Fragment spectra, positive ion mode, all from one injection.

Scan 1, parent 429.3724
BIG PEAKS (>20%) | 165.0910 [C10H13O2+]
MID-SIZE PEAKS (5-20%) | 149.0961 [C10H13O+], 163.1116 [C11H15O+], 175.1113 [C12H15O+], 177.0909 [C11H13O2+], 191.1065 [C12H15O2+], 205.1222 [C13H17O2+], 219.1376 [C14H19O2+]
SMALL PEAKS (<5%) | 71.0853 [C5H11+], 85.1009 [C6H13+], 233.1527 [C15H21O2+], 429.3718 [precursor]
Interpretation: The ion is C29H49O2+. Class: Prenol lipids. Estimated probability 0.99. Retention 1397 s.

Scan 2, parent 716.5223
BIG PEAKS (>20%) | 184.0732 [C5H15NO4P+]
MID-SIZE PEAKS (5-20%) | 86.0961 [C5H12N+], 124.9997 [C2H6O4P+]
Interpretation: The ion is C39H75NO8P+. Class: Glycerophospholipids. Estimated probability 0.99. Retention 1400 s.

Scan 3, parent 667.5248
BIG PEAKS (>20%) | 159.0762 [C6H11N2O3+]
MID-SIZE PEAKS (5-20%) | 120.0652 [C4H10NO3+], 130.0497 [C5H8NO3+], 145.0604 [C5H9N2O3+], 324.2532 [C19H34NO3+], 409.3057 [C23H41N2O4+], 427.3164 [C23H43N2O5+]
SMALL PEAKS (<5%) | 391.2959 [C23H39N2O3+]
Interpretation: C38H71N2O7+; most likely C38H70N2O7 as [M+H]+. No structure assigned. Class: Carboxylic acids and derivatives. Estimated probability 0.99. Retention 1401 s.
Ranked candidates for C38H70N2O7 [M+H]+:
  COC(=O)C(CO)NC(=O)CNC(=O)CC(CCCCCCCCCCCC(C)C)OC(=O)CCC=CCCCCCCCC(C)C: 0.30
  CC(C)CCCCCCCC=CCCC(=O)OC(CCCCCCCCCCCC(C)C)CC(=O)NCC(=O)NC(C(=O)O)C(C)O (in silico): 0.04
  something else: 0.66

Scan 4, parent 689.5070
BIG PEAKS (>20%) | 449.2983 [C23H42N2NaO5+], 450.3015
MID-SIZE PEAKS (5-20%) | 431.2877 [C23H40N2NaO4+], 449.2475
SMALL PEAKS (<5%) | 449.2213
Interpretation: C38H70N2NaO7+; most likely C38H70N2O7 as [M+Na]+. No structure assigned. Class: Carboxylic acids and derivatives. Estimated probability 0.96. Retention 1402 s.
Ranked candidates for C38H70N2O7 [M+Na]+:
  COC(=O)C(CO)NC(=O)CNC(=O)CC(CCCCCCCCCCCC(C)C)OC(=O)CCC=CCCCCCCCC(C)C: 0.30
  CCCCCC=CCCCCCCCC(=O)OC(CCCCCCCCC)CCCCCCCC(=O)NCC(=O)NC(CO)C(=O)O: 0.12
  CC(C)CCCCCCCC=CCCC(=O)OC(CCCCCCCCCCCC(C)C)CC(=O)NCCC(=O)NC(CO)C(=O)O (in silico): 0.04
  something else: 0.54

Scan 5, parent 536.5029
BIG PEAKS (>20%) | 238.2527 [C16H32N+], 250.2527 [C17H32N+]
MID-SIZE PEAKS (5-20%) | 268.2632 [C17H34NO+]
Interpretation: C34H66NO3+; most likely C34H67NO4 as [M+H-H2O]+. No structure assigned. Class: Sphingolipids. Estimated probability 0.96. Retention 1404 s.

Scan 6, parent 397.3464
BIG PEAKS (>20%) | 97.0647 [C6H9O+], 109.0647 [C7H9O+]
MID-SIZE PEAKS (5-20%) | 69.0698 [C5H9+], 81.0698 [C6H9+], 83.0855 [C6H11+], 95.0855 [C7H11+], 97.1011 [C7H13+], 107.0851 [C8H11+], 109.1010 [C8H13+], 121.1010 [C9H13+], 123.0804 [C8H11O+], 123.1169 [C9H15+], 135.1168 [C10H15+], 147.1172 [C11H15+], 149.1327 [C11H17+], 161.1327 [C12H17+], 177.1273 [C12H17O+], 295.2423 [C22H31+], 313.2533 [C22H33O+], 397.3478 [precursor]
SMALL PEAKS (<5%) | 83.0490 [C5H7O+], 133.1012 [C10H13+], 145.1014 [C11H13+], 159.1170 [C12H15+], 187.1481 [C14H19+], 253.1950 [C19H25+], 299.2371 [C21H31O+]
Interpretation: C28H45O+; most likely C28H44O as [M+H]+. No structure assigned. Class: Steroids and steroid derivatives. Estimated probability 0.95. Retention 1405 s.
Ranked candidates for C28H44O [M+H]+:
  Ergosta-4,24(28)-dien-3-one, C=C(CCC(C)C1CCC2C3CCC4=CC(=O)CCC4(C)C3CCC12C)C(C)C: 0.30
  CCC(C=CCC1CCC2C3CCC4=CC(=O)CCC4(C)C3CCC12C)C(C)C: 0.04
  something else: 0.66

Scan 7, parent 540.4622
BIG PEAKS (>20%) | 76.0391 [C2H6NO2+], 83.0853 [C6H11+], 95.0853 [C7H11+], 97.1010 [C7H13+], 109.1010 [C8H13+], 121.1010 [C9H13+], 123.1167 [C9H15+], 135.1168 [C10H15+], 149.1323 [C11H17+], 205.1948 [C15H25+], 223.2051 [C15H27O+], 298.2372 [C17H32NO3+]
MID-SIZE PEAKS (5-20%) | 57.0696 [C4H9+], 67.0543 [C5H7+], 69.0697 [C5H9+], 81.0698 [C6H9+], 85.1015 [C6H13+], 90.0552 [C3H8NO2+], 93.0702 [C7H9+], 97.0651 [C6H9O+], 107.0859 [C8H11+], 111.1165 [C8H15+], 125.1329 [C9H17+], 137.1328 [C10H17+], 252.2318 [C16H30NO+]
SMALL PEAKS (<5%) | 71.0856 [C5H11+], 225.9569
Interpretation: The ion is C32H62NO5+. Class: Carboxylic acids and derivatives. Estimated probability 1.00. Retention 1408 s.

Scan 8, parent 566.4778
BIG PEAKS (>20%) | 76.0391 [C2H6NO2+], 81.0697 [C6H9+], 95.0853 [C7H11+], 97.1010 [C7H13+], 121.1011 [C9H13+], 135.1168 [C10H15+], 233.2263 [C17H29+], 326.2693 [C19H36NO3+]
MID-SIZE PEAKS (5-20%) | 67.0541 [C5H7+], 69.0696 [C5H9+], 83.0853 [C6H11+], 93.0697 [C7H9+], 97.0645 [C6H9O+], 107.0854 [C8H11+], 109.1011 [C8H13+], 111.1168 [C8H15+], 123.1167 [C9H15+], 137.1321 [C10H17+], 149.1326 [C11H17+], 151.1481 [C11H19+], 163.1477 [C12H19+], 177.1649, 251.2367 [C17H31O+], 280.2637 [C18H34NO+]
SMALL PEAKS (<5%) | 71.0856 [C5H11+], 79.0543 [C6H7+], 111.0806 [C7H11O+]
Interpretation: The ion is C34H64NO5+. Class: Carboxylic acids and derivatives. Estimated probability 1.00. Retention 1414 s.

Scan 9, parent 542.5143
BIG PEAKS (>20%) | 266.2841 [C18H36N+], 284.2946 [C18H38NO+], 524.5045 [C33H66NO3+]
MID-SIZE PEAKS (5-20%) | 60.0441 [C2H6NO+], 69.0694 [C5H9+], 81.0694 [C6H9+], 83.0853 [C6H11+], 95.0851 [C7H11+], 97.1009 [C7H13+], 109.1011 [C8H13+], 123.1164 [C9H15+], 254.2843 [C17H36N+], 258.2429 [C15H32NO2+], 270.2785 [C17H36NO+], 506.5049
SMALL PEAKS (<5%) | 67.0540 [C5H7+], 252.2681 [C17H34N+]
Interpretation: C33H68NO4+; most likely C33H67NO4 as [M+H]+. No structure assigned. Class: Sphingolipids. Estimated probability 0.95. Retention 1420 s.

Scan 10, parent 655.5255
BIG PEAKS (>20%) | 145.0607 [C5H9N2O3+]
MID-SIZE PEAKS (5-20%) | 116.0341 [C4H6NO3+], 280.2635 [C18H34NO+], 312.2535 [C18H34NO3+], 395.2900 [C22H39N2O4+], 413.3005 [C22H41N2O5+]
Interpretation: C37H71N2O7+; most likely C37H70N2O7 as [M+H]+. No structure assigned. Class: Carboxylic acids and derivatives. Estimated probability 1.00. Retention 1421 s.
Ranked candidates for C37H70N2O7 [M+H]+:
  CC(C)CCCCCCCCCCCC(=O)OC(CCCCCCCCCCCC(C)C)CC(=O)NCC(=O)NC(CO)C(=O)O: 0.49
  NAGlySer 15:0/17:0, CCCCCCCCCCCCCCC(=O)OC(CCCCCCCC)CCCCCCCC(=O)NCC(=O)NC(CO)C(=O)O: 0.08
  something else: 0.43

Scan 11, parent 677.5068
BIG PEAKS (>20%) | 128.0318 [C3H7NNaO3+], 348.2509 [C19H35NNaO3+], 435.2829 [C22H40N2NaO5+], 436.2863, 590.4752 [C34H65NNaO5+], 591.4787, 677.5073 [precursor]
MID-SIZE PEAKS (5-20%) | 349.2541, 373.2824 [C21H38N2NaO2+], 417.2726 [C22H38N2NaO4+], 659.4982 [C37H68N2NaO6+]
SMALL PEAKS (<5%) | 110.0211 [C3H5NNaO2+], 184.0734, 418.2764, 544.4677, 615.5073 [C36H68N2NaO4+]
Interpretation: C37H70N2NaO7+; most likely C37H70N2O7 as [M+Na]+. No structure assigned. Class: Carboxylic acids and derivatives. Estimated probability 0.98. Retention 1423 s.
Ranked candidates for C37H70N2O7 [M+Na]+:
  CC(C)CCCCCCCCCCCC(=O)OC(CCCCCCCCCCCC(C)C)CC(=O)NCC(=O)NC(CO)C(=O)O: 0.48
  NAGlySer 15:0/17:0, CCCCCCCCCCCCCCC(=O)OC(CCCCCCCC)CCCCCCCC(=O)NCC(=O)NC(CO)C(=O)O: 0.07
  CCCC(C)CCCCCCCCCC(CC(=O)NCC(=O)NC(CO)C(=O)O)OC(=O)CCCCCCCCCCCC(C)C: 0.05
  something else: 0.40

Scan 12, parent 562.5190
BIG PEAKS (>20%) | 278.2842 [C19H36N+]
MID-SIZE PEAKS (5-20%) | 266.2842 [C18H36N+], 279.2877, 296.2948 [C19H38NO+]
Interpretation: C36H68NO3+; most likely C36H67NO3 as [M+H]+. No structure assigned. Class: Fatty Acyls. Estimated probability 0.96. Retention 1424 s.

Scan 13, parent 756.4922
BIG PEAKS (>20%) | 285.2425 [C17H33O3+]
MID-SIZE PEAKS (5-20%) | 71.0855 [C5H11+], 81.0696 [C6H9+], 85.1011 [C6H13+], 95.0855 [C7H11+], 109.1008 [C8H13+], 111.1168 [C8H15+], 184.0732, 185.0773, 191.0011 [C6H7O5S+], 211.2063 [C14H27O+], 229.2153 [C14H29O2+], 495.4415 [C31H59O4+]
Interpretation: Head-group and chain ions give sulfoquinovosyldiacylglycerol: SQDG 14:0_14:0, C37H70O12S, [M+NH4]+. Retention 1431 s.

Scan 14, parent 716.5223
BIG PEAKS (>20%) | 184.0733 [C5H15NO4P+]
MID-SIZE PEAKS (5-20%) | 67.0541 [C5H7+], 69.0697 [C5H9+], 72.0804 [C4H10N+], 81.0698 [C6H9+], 83.0852 [C6H11+], 86.0962 [C5H12N+], 93.0701 [C7H9+], 95.0854 [C7H11+], 97.1011 [C7H13+], 107.0859 [C8H11+], 109.1008 [C8H13+], 111.1172 [C8H15+], 121.1010 [C9H13+], 125.0002 [C2H6O4P+], 135.1170 [C10H15+], 149.1328 [C11H17+], 170.0573 [C4H13NO4P+], 219.2113 [C16H27+], 237.2215 [C16H29O+]
SMALL PEAKS (<5%) | 97.0650 [C6H9O+], 123.1167 [C9H15+], 311.2595, 547.4866 [C32H68O4P+]
Interpretation: The ion is C39H75NO8P+. Class: Glycerophospholipids. Estimated probability 0.99. Retention 1433 s.

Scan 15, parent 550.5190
BIG PEAKS (>20%) | 252.2687 [C17H34N+], 264.2686 [C18H34N+]
MID-SIZE PEAKS (5-20%) | 265.2721, 278.2843 [C19H36N+], 282.2792 [C18H36NO+]
Interpretation: [M+H]+ of Cer 18:1;O2/17:1, C35H67NO3 (rule-based lipid annotation). Retention 1442 s.

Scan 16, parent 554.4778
BIG PEAKS (>20%) | 76.0390 [C2H6NO2+], 83.0852 [C6H11+], 97.1008 [C7H13+], 121.1009 [C9H13+], 135.1167 [C10H15+], 219.2105 [C16H27+], 237.2211 [C16H29O+], 312.2528 [C18H34NO3+]
MID-SIZE PEAKS (5-20%) | 67.0541 [C5H7+], 69.0696 [C5H9+], 71.0852 [C5H11+], 81.0697 [C6H9+], 93.0696 [C7H9+], 95.0852 [C7H11+], 97.0648 [C6H9O+], 107.0854 [C8H11+], 109.1010 [C8H13+], 111.1165 [C8H15+], 123.1166 [C9H15+], 137.1326 [C10H17+], 149.1325 [C11H17+], 163.1479 [C12H19+], 266.2480 [C17H32NO+]
SMALL PEAKS (<5%) | 85.1011 [C6H13+]
Interpretation: The ion is C33H64NO5+. Class: Carboxylic acids and derivatives. Estimated probability 1.00. Retention 1445 s.

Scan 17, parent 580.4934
BIG PEAKS (>20%) | 76.0391 [C2H6NO2+], 81.0695 [C6H9+], 95.0853 [C7H11+], 97.1010 [C7H13+], 121.1011 [C9H13+], 135.1168 [C10H15+], 233.2262 [C17H29+]
MID-SIZE PEAKS (5-20%) | 67.0538 [C5H7+], 69.0695 [C5H9+], 79.0541 [C6H7+], 83.0854 [C6H11+], 85.1013 [C6H13+], 93.0698 [C7H9+], 107.0853 [C8H11+], 109.1010 [C8H13+], 111.0801 [C7H11O+], 111.1168 [C8H15+], 123.1164 [C9H15+], 137.1322 [C10H17+], 149.1328 [C11H17+], 151.1482 [C11H19+], 163.1482 [C12H19+], 177.1627, 251.2374 [C17H31O+], 263.2374 [C18H31O+], 280.2652, 326.2683 [C19H36NO3+], 327.0809
Interpretation: The ion is C35H66NO5+. Class: Carboxylic acids and derivatives. Estimated probability 1.00. Retention 1449 s.

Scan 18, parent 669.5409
BIG PEAKS (>20%) | 159.0765 [C6H11N2O3+]
MID-SIZE PEAKS (5-20%) | 120.0655 [C4H10NO3+], 130.0499 [C5H8NO3+], 326.2691 [C19H36NO3+], 409.3060 [C23H41N2O4+], 427.3170 [C23H43N2O5+]
SMALL PEAKS (<5%) | 391.2948
Interpretation: C38H73N2O7+; most likely C38H72N2O7 as [M+H]+. No structure assigned. Class: Carboxylic acids and derivatives. Estimated probability 0.99. Retention 1452 s.
Ranked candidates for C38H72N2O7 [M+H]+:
  CC(C)CCCCCCCCCCCC(=O)OC(CCCCCCCCCCCC(C)C)CC(=O)NCC(=O)NC(C(=O)O)C(C)O: 0.30
  something else: 0.70

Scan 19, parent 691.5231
BIG PEAKS (>20%) | 449.2987 [C23H42N2NaO5+], 450.3020
MID-SIZE PEAKS (5-20%) | 431.2882 [C23H40N2NaO4+], 449.2474
SMALL PEAKS (<5%) | 449.2216
Interpretation: C38H72N2NaO7+; most likely C38H72N2O7 as [M+Na]+. No structure assigned. Estimated probability 0.91. Retention 1453 s.
Ranked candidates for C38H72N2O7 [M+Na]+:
  CC(C)CCCCCCCCCCCC(=O)OC(CCCCCCCCCCCC(C)C)CC(=O)NCCC(=O)NC(CO)C(=O)O: 0.10
  COC(=O)C(CO)NC(=O)CNC(=O)CC(CCCCCCCCCCCC(C)C)OC(=O)CCCCCCCCCCCC(C)C (in silico): 0.10
  CC(C)CCCCCCCCCCCC(=O)OC(CCCCCCCCCCCC(C)C)CC(=O)NCC(=O)NC(C(=O)O)C(C)O: 0.04
  CC(C)CCCCCCCCCCCCC(CC(=O)NCC(=O)NC(CO)C(=O)O)OC(=O)CCCCCCCCCCCC(C)C (in silico): 0.03
  something else: 0.73

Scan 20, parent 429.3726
BIG PEAKS (>20%) | 165.0910 [C10H13O2+]
MID-SIZE PEAKS (5-20%) | 149.0960 [C10H13O+], 163.1118 [C11H15O+], 164.0831, 177.0910 [C11H13O2+], 191.1067 [C12H15O2+], 205.1223 [C13H17O2+], 219.1381 [C14H19O2+]
SMALL PEAKS (<5%) | 71.0853 [C5H11+], 175.1117 [C12H15O+], 233.1534 [C15H21O2+]
Interpretation: The ion is C29H49O2+. Class: Prenol lipids. Estimated probability 0.99. Retention 1460 s.
Ranked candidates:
  Cc1c(C)c2c(c(C)c1O)C=CC(C)(CCCC(C)CCCC(C)CCCC(C)C)O2 as [M+H]+: 0.12
  Tocopherylquinone, CC1=C(C)C(=O)C(CCC(C)(O)CCCC(C)CCCC(C)CCCC(C)C)=C(C)C1=O as [M+H-H2O]+: 0.09
  Cc1c(C)c2c(c(C)c1O)CCC(C)(CCCC(C)CCCC(C)CCCC(C)(C)O)O2 as [M+H-H2O]+: 0.04
  13-hydroxy-alpha-tocopherol, Cc1c(C)c2c(c(C)c1O)CCC(C)(CCCC(C)CCCC(C)CCCC(C)CO)O2 as [M+H-H2O]+: 0.03
  something else: 0.72

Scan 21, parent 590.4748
BIG PEAKS (>20%) | 348.2505 [C19H35NNaO3+]
MID-SIZE PEAKS (5-20%) | 349.2539, 366.2611 [C19H37NNaO4+]
SMALL PEAKS (<5%) | 533.4684
Interpretation: C34H65NNaO5+; most likely C34H65NO5 as [M+Na]+. No structure assigned. Class: Carboxylic acids and derivatives. Estimated probability 0.97. Retention 1468 s.
Ranked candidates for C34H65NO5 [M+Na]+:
  CC(C)CCCCCCCCCCCC(=O)OC(CCCCCCCCCCCC(C)C)CC(=O)NCC(=O)O: 0.49
  NAGly 15:0/17:0, CCCCCCCCCCCCCCC(=O)OC(CCCCCCCC)CCCCCCCC(=O)NCC(=O)O: 0.16
  CCCCCCCCCCCCCCC(CC(=O)NCC(=O)O)OC(=O)CCCCCCCCCCCC(C)C: 0.05
  something else: 0.30

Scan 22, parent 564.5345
BIG PEAKS (>20%) | 266.2844 [C18H36N+], 278.2844 [C19H36N+]
MID-SIZE PEAKS (5-20%) | 279.2880, 296.2950 [C19H38NO+]
Interpretation: C36H70NO3+; most likely C36H69NO3 as [M+H]+. No structure assigned. Class: Sphingolipids. Estimated probability 0.96. Retention 1469 s.

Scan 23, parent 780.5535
BIG PEAKS (>20%) | 184.0734 [C5H15NO4P+]
MID-SIZE PEAKS (5-20%) | 86.0961 [C5H12N+], 124.9998 [C2H6O4P+]
Interpretation: PC 36:5, C44H78NO8P, [M+H]+; phosphatidylcholine by its class-specific fragments. Retention 1491 s.

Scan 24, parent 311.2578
BIG PEAKS (>20%) | 67.0541 [C5H7+], 69.0697 [C5H9+], 81.0697 [C6H9+], 83.0854 [C6H11+], 93.0697 [C7H9+], 95.0854 [C7H11+], 97.1011 [C7H13+], 107.0855 [C8H11+], 109.1011 [C8H13+], 121.1012 [C9H13+], 135.1169 [C10H15+], 149.1325 [C11H17+], 311.2591 [precursor]
MID-SIZE PEAKS (5-20%) | 55.0541 [C4H7+], 57.0334 [C3H5O+], 71.0853 [C5H11+], 79.0540 [C6H7+], 85.1011 [C6H13+], 97.0647 [C6H9O+], 111.0803 [C7H11O+], 111.1169 [C8H15+], 123.1169 [C9H15+], 125.0961 [C8H13O+], 137.1327 [C10H17+], 139.1118 [C9H15O+], 163.1480 [C12H19+], 219.2113 [C16H27+], 237.2223
Interpretation: The ion is C19H35O3+. Class: Glycerolipids. Estimated probability 1.00. Retention 1493 s.

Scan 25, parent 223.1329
BIG PEAKS (>20%) | 135.0804 [C9H11O+], 149.0954 [C10H13O+], 163.0748 [C10H11O2+], 163.1109 [C11H15O+], 167.0843, 195.0796, 195.1163, 205.1221 [C13H17O2+], 223.1324 [precursor]
MID-SIZE PEAKS (5-20%) | 61.9016, 63.9122, 100.0537, 107.0493 [C7H7O+], 107.0850 [C8H11+], 110.9899, 121.0645 [C8H9O+], 135.1166 [C10H15+], 137.0947, 145.1005 [C11H13+], 154.9584, 159.1171 [C12H15+], 167.0700 [C9H11O3+], 177.0904 [C11H13O2+], 192.1262, 205.0852, 208.1258
Interpretation: The ion is C13H19O3+. Estimated probability 1.00. Retention 1547 s.
Ranked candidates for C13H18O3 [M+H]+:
  C=C1CC2C(=O)C(C(=O)OC)(CCC2C)C1: 0.12
  CC1=CC(=O)CC(C)(C)C12CC=C(CO)O2 (in silico): 0.03
  something else: 0.85

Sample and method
Source given for the study: environmental samples
Instrument: Q Exactive
Preparation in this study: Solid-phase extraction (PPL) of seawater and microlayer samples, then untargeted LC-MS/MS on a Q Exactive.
Material: total organic matter
Setting: seaspray mesocosm
Extract: solid-phase extraction (PPL)
Study: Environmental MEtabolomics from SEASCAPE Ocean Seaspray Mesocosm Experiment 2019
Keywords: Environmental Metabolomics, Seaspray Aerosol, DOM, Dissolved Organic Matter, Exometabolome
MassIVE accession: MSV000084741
